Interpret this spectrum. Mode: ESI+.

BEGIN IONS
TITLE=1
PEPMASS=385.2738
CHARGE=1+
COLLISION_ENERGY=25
81.070 58 C6H9+
91.055 90 C7H7+
93.070 62 C7H9+
95.086 63 C7H11+
105.070 61 C8H9+
119.086 68 C9H11+
219.099 54
316.871 89
385.274 100 C25H37O3+ precursor
END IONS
Ion formula C25H37O3+; adduct and structure open. Possibly formed in the source. Observed at 5.5 min.

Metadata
Organism: Homo sapiens
MS platform: Thermo Q Exactive Orbitrap
Sample: method: positive ion mode; extract: methanol-chloroform lipid extraction; material: renal cancer cells; strain: RCC4; medium: DMEM with 10% fetal bovine serum; genotype: STBD1 knockdown (shSTBD1)
Dataset: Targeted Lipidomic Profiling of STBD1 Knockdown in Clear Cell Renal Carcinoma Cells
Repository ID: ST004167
